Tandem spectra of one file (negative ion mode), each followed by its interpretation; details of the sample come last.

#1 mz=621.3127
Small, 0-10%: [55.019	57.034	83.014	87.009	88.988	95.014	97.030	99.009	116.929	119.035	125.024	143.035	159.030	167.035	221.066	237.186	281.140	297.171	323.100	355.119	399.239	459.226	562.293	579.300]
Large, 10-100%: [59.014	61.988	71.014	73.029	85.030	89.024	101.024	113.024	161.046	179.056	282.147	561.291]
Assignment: Ion formula C29H49O14-; adduct and structure open. (p = 0.91). Collision energy 27.5.
Peak formulas, by exact mass: m/z 59.014 C2H3O2- | m/z 71.014 C3H3O2- | m/z 73.029 C3H5O2- | m/z 83.014 C4H3O2- | m/z 85.030 C4H5O2- | m/z 89.024 C3H5O3- | m/z 101.024 C4H5O3- | m/z 113.024 C5H5O3- | m/z 119.035 C4H7O4- | m/z 125.024 C6H5O3- | m/z 161.046 C6H9O5- | m/z 179.056 C6H11O6- | m/z 281.140 C15H21O5- | m/z 282.147 C15H22O5-• | m/z 297.171 C16H25O5- | m/z 399.239 C21H35O7- | m/z 561.291 C27H45O12- (loss of C2H4O2)

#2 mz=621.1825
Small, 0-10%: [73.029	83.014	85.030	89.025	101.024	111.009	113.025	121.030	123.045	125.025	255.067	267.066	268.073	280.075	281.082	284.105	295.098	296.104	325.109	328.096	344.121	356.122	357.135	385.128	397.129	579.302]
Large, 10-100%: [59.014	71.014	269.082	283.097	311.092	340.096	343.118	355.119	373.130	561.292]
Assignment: Likely formula C29H34O15 ([M-H]-, ion C29H33O15-). (p = 0.88). Collision energy 27.5.
Peak formulas, by exact mass: m/z 59.014 C2H3O2- | m/z 71.014 C3H3O2- | m/z 73.029 C3H5O2- | m/z 85.030 C4H5O2- | m/z 89.025 C3H5O3- | m/z 101.024 C4H5O3- | m/z 111.009 C5H3O3- | m/z 113.025 C5H5O3- | m/z 121.030 C7H5O2- | m/z 125.025 C6H5O3- | m/z 255.067 C15H11O4- | m/z 267.066 C16H11O4- | m/z 269.082 C16H13O4- | m/z 281.082 C17H13O4- | m/z 283.097 C17H15O4- | m/z 295.098 C18H15O4- | m/z 311.092 C18H15O5- | m/z 340.096 C19H16O6-• | m/z 343.118 C19H19O6- | m/z 355.119 C20H19O6- | m/z 373.130 C20H21O7- | m/z 385.128 C21H21O7-

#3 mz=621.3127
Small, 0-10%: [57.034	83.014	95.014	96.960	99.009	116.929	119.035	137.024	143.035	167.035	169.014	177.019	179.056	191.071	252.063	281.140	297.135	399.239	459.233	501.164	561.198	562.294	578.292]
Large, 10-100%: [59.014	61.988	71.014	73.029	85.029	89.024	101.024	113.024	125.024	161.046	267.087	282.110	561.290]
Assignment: Ion formula C29H49O14-; adduct and structure open. (p = 0.91). Collision energy 27.5.
Peak formulas, by exact mass: m/z 59.014 C2H3O2- | m/z 71.014 C3H3O2- | m/z 73.029 C3H5O2- | m/z 83.014 C4H3O2- | m/z 85.029 C4H5O2- | m/z 89.024 C3H5O3- | m/z 99.009 C4H3O3- | m/z 101.024 C4H5O3- | m/z 113.024 C5H5O3- | m/z 125.024 C6H5O3- | m/z 143.035 C6H7O4- | m/z 161.046 C6H9O5- | m/z 191.071 C11H11O3- | m/z 267.087 C13H15O6- | m/z 281.140 C15H21O5- | m/z 282.110 C14H18O6-• | m/z 297.135 C15H21O6- | m/z 399.239 C21H35O7- | m/z 561.290 C27H45O12- (loss of C2H4O2)

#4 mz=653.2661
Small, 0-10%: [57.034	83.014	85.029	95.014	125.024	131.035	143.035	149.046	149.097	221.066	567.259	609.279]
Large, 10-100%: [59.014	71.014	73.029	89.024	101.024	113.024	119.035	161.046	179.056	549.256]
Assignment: Ion formula C28H45O17-; adduct and structure open. (p = 0.97). Collision energy 27.5.
Peak formulas, by exact mass: m/z 57.034 C3H5O- | m/z 59.014 C2H3O2- | m/z 71.014 C3H3O2- | m/z 73.029 C3H5O2- | m/z 83.014 C4H3O2- | m/z 85.029 C4H5O2- | m/z 89.024 C3H5O3- | m/z 101.024 C4H5O3- | m/z 113.024 C5H5O3- | m/z 119.035 C4H7O4- | m/z 131.035 C5H7O4- | m/z 143.035 C6H7O4- | m/z 149.046 C5H9O5- | m/z 161.046 C6H9O5- | m/z 179.056 C6H11O6- | m/z 549.256 C25H41O13- (loss of C3H4O4) | m/z 609.279 C27H45O15- (loss of CO2)

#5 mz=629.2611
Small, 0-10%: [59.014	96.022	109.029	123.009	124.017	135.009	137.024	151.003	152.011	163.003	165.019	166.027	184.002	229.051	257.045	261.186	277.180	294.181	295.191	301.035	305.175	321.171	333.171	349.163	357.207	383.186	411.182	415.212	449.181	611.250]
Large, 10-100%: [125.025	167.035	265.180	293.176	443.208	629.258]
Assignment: Likely formula C33H42O12 ([M-H]-, ion C33H41O12-). (p = 0.97). Collision energy 27.5.
Peak formulas, by exact mass: m/z 124.017 C6H4O3-• | m/z 125.025 C6H5O3- | m/z 137.024 C7H5O3- | m/z 152.011 C7H4O4-• | m/z 165.019 C8H5O4- | m/z 167.035 C8H7O4- | m/z 265.180 C16H25O3- | m/z 277.180 C17H25O3- | m/z 293.176 C17H25O4- | m/z 305.175 C18H25O4- | m/z 333.171 C19H25O5- | m/z 383.186 C23H27O5- | m/z 415.212 C24H31O6- | m/z 443.208 C25H31O7- (loss of C8H10O5) | m/z 611.250 C33H39O11- (loss of H2O) | m/z 629.258 C33H41O12- (precursor)

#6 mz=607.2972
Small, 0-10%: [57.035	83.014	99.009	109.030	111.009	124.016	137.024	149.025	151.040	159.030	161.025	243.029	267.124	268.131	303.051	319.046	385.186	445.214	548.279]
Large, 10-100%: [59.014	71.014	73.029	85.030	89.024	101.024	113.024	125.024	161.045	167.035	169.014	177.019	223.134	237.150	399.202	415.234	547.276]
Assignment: Ion formula C28H47O14-; adduct and structure open. (p = 1.00). Collision energy 27.5.
Peak formulas, by exact mass: m/z 57.035 C3H5O- | m/z 59.014 C2H3O2- | m/z 71.014 C3H3O2- | m/z 73.029 C3H5O2- | m/z 83.014 C4H3O2- | m/z 85.030 C4H5O2- | m/z 89.024 C3H5O3- | m/z 99.009 C4H3O3- | m/z 101.024 C4H5O3- | m/z 109.030 C6H5O2- | m/z 111.009 C5H3O3- | m/z 113.024 C5H5O3- | m/z 125.024 C6H5O3- | m/z 137.024 C7H5O3- | m/z 149.025 C8H5O3- | m/z 151.040 C8H7O3- | m/z 159.030 C6H7O5- | m/z 161.025 C9H5O3- | m/z 161.045 C6H9O5- | m/z 167.035 C8H7O4- | m/z 169.014 C7H5O5- | m/z 177.019 C9H5O4- | m/z 223.134 C13H19O3- | m/z 237.150 C14H21O3- | m/z 243.029 C13H7O5- | m/z 267.124 C14H19O5- | m/z 303.051 C15H11O7- | m/z 319.046 C15H11O8- | m/z 385.186 C19H29O8- | m/z 399.202 C20H31O8- | m/z 415.234 C21H35O8- (loss of C7H12O6) | m/z 547.276 C26H43O12- (loss of C2H4O2)

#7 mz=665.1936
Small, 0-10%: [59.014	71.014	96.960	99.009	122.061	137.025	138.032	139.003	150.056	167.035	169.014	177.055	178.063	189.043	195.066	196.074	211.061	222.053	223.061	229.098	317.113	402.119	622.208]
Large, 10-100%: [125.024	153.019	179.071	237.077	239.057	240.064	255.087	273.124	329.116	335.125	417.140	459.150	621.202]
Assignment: Likely formula C27H38O19 ([M-H]-, ion C27H37O19-). (p = 0.98). Collision energy 27.5.
Peak formulas, by exact mass: m/z 59.014 C2H3O2- | m/z 71.014 C3H3O2- | m/z 99.009 C4H3O3- | m/z 125.024 C6H5O3- | m/z 137.025 C7H5O3- | m/z 153.019 C7H5O4- | m/z 167.035 C8H7O4- | m/z 169.014 C7H5O5- | m/z 177.055 C10H9O3- | m/z 179.071 C10H11O3- | m/z 195.066 C10H11O4- | m/z 211.061 C10H11O5- | m/z 223.061 C11H11O5- | m/z 237.077 C12H13O5- | m/z 239.057 C11H11O6- | m/z 240.064 C11H12O6-• | m/z 255.087 C12H15O6- | m/z 417.140 C18H25O11- | m/z 459.150 C20H27O12-

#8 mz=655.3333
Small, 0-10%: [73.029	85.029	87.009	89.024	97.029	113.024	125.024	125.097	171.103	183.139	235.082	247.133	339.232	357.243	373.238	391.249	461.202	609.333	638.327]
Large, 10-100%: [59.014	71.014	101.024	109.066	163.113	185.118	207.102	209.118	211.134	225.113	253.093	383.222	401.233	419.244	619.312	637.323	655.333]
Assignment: Best ion formula, uncertain: C33H51O13-. (p = 0.81). Collision energy 27.5.
Peak formulas, by exact mass: m/z 59.014 C2H3O2- | m/z 71.014 C3H3O2- | m/z 73.029 C3H5O2- | m/z 85.029 C4H5O2- | m/z 87.009 C3H3O3- | m/z 89.024 C3H5O3- | m/z 97.029 C5H5O2- | m/z 101.024 C4H5O3- | m/z 109.066 C7H9O- | m/z 113.024 C5H5O3- | m/z 125.024 C6H5O3- | m/z 125.097 C8H13O- | m/z 163.113 C11H15O- | m/z 171.103 C9H15O3- | m/z 183.139 C11H19O2- | m/z 185.118 C10H17O3- | m/z 207.102 C12H15O3- | m/z 209.118 C12H17O3- | m/z 211.134 C12H19O3- | m/z 225.113 C12H17O4- | m/z 235.082 C9H15O7- | m/z 247.133 C15H19O3- | m/z 253.093 C9H17O8- | m/z 339.232 C23H31O2- | m/z 357.243 C23H33O3- | m/z 373.238 C23H33O4- | m/z 383.222 C24H31O4- | m/z 391.249 C23H35O5- | m/z 401.233 C24H33O5- | m/z 419.244 C24H35O6- | m/z 461.202 C21H33O11- (loss of C12H18O2) | m/z 619.312 C33H47O11- (loss of 2 H2O) | m/z 637.323 C33H49O12- (loss of H2O) | m/z 655.333 C33H51O13- (precursor)

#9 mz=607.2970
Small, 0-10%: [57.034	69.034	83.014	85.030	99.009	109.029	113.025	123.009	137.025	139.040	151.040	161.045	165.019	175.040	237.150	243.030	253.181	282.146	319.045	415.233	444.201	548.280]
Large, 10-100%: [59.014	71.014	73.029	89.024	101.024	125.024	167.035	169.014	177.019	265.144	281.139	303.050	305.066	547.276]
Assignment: Ion formula C28H47O14-; adduct and structure open. (p = 1.00). Collision energy 27.5.
Peak formulas, by exact mass: m/z 57.034 C3H5O- | m/z 59.014 C2H3O2- | m/z 69.034 C4H5O- | m/z 71.014 C3H3O2- | m/z 73.029 C3H5O2- | m/z 83.014 C4H3O2- | m/z 85.030 C4H5O2- | m/z 89.024 C3H5O3- | m/z 99.009 C4H3O3- | m/z 101.024 C4H5O3- | m/z 109.029 C6H5O2- | m/z 113.025 C5H5O3- | m/z 125.024 C6H5O3- | m/z 137.025 C7H5O3- | m/z 139.040 C7H7O3- | m/z 151.040 C8H7O3- | m/z 161.045 C6H9O5- | m/z 165.019 C8H5O4- | m/z 167.035 C8H7O4- | m/z 169.014 C7H5O5- | m/z 175.040 C10H7O3- | m/z 177.019 C9H5O4- | m/z 237.150 C14H21O3- | m/z 243.030 C13H7O5- | m/z 253.181 C15H25O3- | m/z 265.144 C15H21O4- | m/z 281.139 C15H21O5- | m/z 303.050 C15H11O7- | m/z 305.066 C15H13O7- | m/z 319.045 C15H11O8- | m/z 415.233 C21H35O8- (loss of C7H12O6) | m/z 547.276 C26H43O12- (loss of C2H4O2)

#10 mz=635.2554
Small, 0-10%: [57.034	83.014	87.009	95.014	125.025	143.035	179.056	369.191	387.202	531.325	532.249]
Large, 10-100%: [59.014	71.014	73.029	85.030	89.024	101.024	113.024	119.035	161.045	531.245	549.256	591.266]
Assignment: Ion formula C28H43O16-; adduct and structure open. (p = 0.98). Collision energy 27.5.
Peak formulas, by exact mass: m/z 59.014 C2H3O2- | m/z 71.014 C3H3O2- | m/z 73.029 C3H5O2- | m/z 83.014 C4H3O2- | m/z 85.030 C4H5O2- | m/z 89.024 C3H5O3- | m/z 101.024 C4H5O3- | m/z 113.024 C5H5O3- | m/z 119.035 C4H7O4- | m/z 161.045 C6H9O5- | m/z 179.056 C6H11O6- | m/z 531.245 C25H39O12- (loss of C3H4O4) | m/z 549.256 C25H41O13- (loss of C3H2O3) | m/z 591.266 C27H43O14- (loss of CO2)

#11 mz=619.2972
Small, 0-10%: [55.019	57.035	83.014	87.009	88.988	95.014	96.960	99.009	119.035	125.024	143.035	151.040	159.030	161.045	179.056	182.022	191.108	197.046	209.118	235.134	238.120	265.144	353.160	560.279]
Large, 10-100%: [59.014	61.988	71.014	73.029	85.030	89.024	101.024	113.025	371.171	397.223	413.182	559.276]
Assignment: Ion formula C29H47O14-; adduct and structure open. (p = 0.99). Collision energy 27.5.
Peak formulas, by exact mass: m/z 55.019 C3H3O- | m/z 59.014 C2H3O2- | m/z 71.014 C3H3O2- | m/z 73.029 C3H5O2- | m/z 83.014 C4H3O2- | m/z 85.030 C4H5O2- | m/z 89.024 C3H5O3- | m/z 101.024 C4H5O3- | m/z 113.025 C5H5O3- | m/z 119.035 C4H7O4- | m/z 125.024 C6H5O3- | m/z 143.035 C6H7O4- | m/z 161.045 C6H9O5- | m/z 179.056 C6H11O6- | m/z 197.046 C9H9O5- | m/z 209.118 C12H17O3- | m/z 353.160 C18H25O7- | m/z 371.171 C18H27O8- | m/z 397.223 C21H33O7- | m/z 413.182 C20H29O9- | m/z 559.276 C27H43O12- (loss of C2H4O2)

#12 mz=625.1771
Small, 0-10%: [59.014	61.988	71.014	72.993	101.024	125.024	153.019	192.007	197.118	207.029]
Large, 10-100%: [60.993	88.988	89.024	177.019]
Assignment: Best ion formula, uncertain: C28H33O16-. (p = 0.58). Collision energy 27.5.
Peak formulas, by exact mass: m/z 59.014 C2H3O2- | m/z 60.993 CHO3- | m/z 72.993 C2HO3- | m/z 88.988 C2HO4- | m/z 89.024 C3H5O3- | m/z 177.019 C9H5O4-

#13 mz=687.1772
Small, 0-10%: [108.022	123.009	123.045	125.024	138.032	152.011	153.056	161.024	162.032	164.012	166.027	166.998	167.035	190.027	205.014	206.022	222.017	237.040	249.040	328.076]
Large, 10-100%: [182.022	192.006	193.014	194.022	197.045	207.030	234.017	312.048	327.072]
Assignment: Ion formula C29H35O19-; adduct and structure open. (p = 0.99). Collision energy 27.5.
Peak formulas, by exact mass: m/z 167.035 C8H7O4- | m/z 182.022 C8H6O5-• | m/z 193.014 C9H5O5- | m/z 194.022 C9H6O5-• | m/z 197.045 C9H9O5- | m/z 207.030 C10H7O5- | m/z 234.017 C11H6O6-• | m/z 249.040 C12H9O6- | m/z 312.048 C13H12O9-• | m/z 327.072 C14H15O9-

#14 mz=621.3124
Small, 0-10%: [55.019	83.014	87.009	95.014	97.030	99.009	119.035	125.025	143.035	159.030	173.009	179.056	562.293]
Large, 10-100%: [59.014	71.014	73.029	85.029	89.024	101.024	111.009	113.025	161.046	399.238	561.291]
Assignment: Ion formula C29H49O14-; adduct and structure open. (p = 0.91). Collision energy 27.5.
Peak formulas, by exact mass: m/z 55.019 C3H3O- | m/z 59.014 C2H3O2- | m/z 71.014 C3H3O2- | m/z 73.029 C3H5O2- | m/z 83.014 C4H3O2- | m/z 85.029 C4H5O2- | m/z 89.024 C3H5O3- | m/z 99.009 C4H3O3- | m/z 101.024 C4H5O3- | m/z 111.009 C5H3O3- | m/z 113.025 C5H5O3- | m/z 119.035 C4H7O4- | m/z 161.046 C6H9O5- | m/z 399.238 C21H35O7- | m/z 561.291 C27H45O12- (loss of C2H4O2)

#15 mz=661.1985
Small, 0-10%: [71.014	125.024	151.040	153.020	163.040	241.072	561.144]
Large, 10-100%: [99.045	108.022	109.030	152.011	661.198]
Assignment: Likely formula C28H38O18 ([M-H]-, ion C28H37O18-). (p = 0.78). Collision energy 27.5.
Peak formulas, by exact mass: m/z 99.045 C5H7O2- | m/z 108.022 C6H4O2-• | m/z 109.030 C6H5O2- | m/z 152.011 C7H4O4-• | m/z 661.198 C28H37O18- (precursor)

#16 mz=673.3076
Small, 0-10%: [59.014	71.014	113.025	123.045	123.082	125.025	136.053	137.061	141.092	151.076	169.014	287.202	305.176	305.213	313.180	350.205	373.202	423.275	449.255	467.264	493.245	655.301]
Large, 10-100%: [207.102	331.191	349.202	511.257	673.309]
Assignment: Likely formula C32H50O15 ([M-H]-, ion C32H49O15-). (p = 0.97). Collision energy 27.5.
Peak formulas, by exact mass: m/z 59.014 C2H3O2- | m/z 123.045 C7H7O2- | m/z 125.025 C6H5O3- | m/z 151.076 C9H11O2- | m/z 169.014 C7H5O5- | m/z 207.102 C12H15O3- | m/z 287.202 C19H27O2- | m/z 305.176 C18H25O4- | m/z 305.213 C19H29O3- | m/z 331.191 C20H27O4- | m/z 349.202 C20H29O5- | m/z 511.257 C26H39O10- (loss of C6H10O5) | m/z 673.309 C32H49O15- (precursor)

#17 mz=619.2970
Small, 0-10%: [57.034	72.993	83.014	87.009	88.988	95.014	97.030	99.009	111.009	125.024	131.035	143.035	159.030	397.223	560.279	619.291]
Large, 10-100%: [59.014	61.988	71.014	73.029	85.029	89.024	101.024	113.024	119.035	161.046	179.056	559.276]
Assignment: Ion formula C29H47O14-; adduct and structure open. Likely class: Prenol lipids. (p = 0.99). Collision energy 27.5.
Peak formulas, by exact mass: m/z 59.014 C2H3O2- | m/z 71.014 C3H3O2- | m/z 73.029 C3H5O2- | m/z 83.014 C4H3O2- | m/z 85.029 C4H5O2- | m/z 88.988 C2HO4- | m/z 89.024 C3H5O3- | m/z 95.014 C5H3O2- | m/z 99.009 C4H3O3- | m/z 101.024 C4H5O3- | m/z 113.024 C5H5O3- | m/z 119.035 C4H7O4- | m/z 125.024 C6H5O3- | m/z 143.035 C6H7O4- | m/z 161.046 C6H9O5- | m/z 179.056 C6H11O6- | m/z 397.223 C21H33O7- | m/z 559.276 C27H43O12- (loss of C2H4O2) | m/z 619.291 C29H47O14- (precursor)

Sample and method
Species named by the depositors: Ardisia japonica
MS platform: Q Exactive
Project: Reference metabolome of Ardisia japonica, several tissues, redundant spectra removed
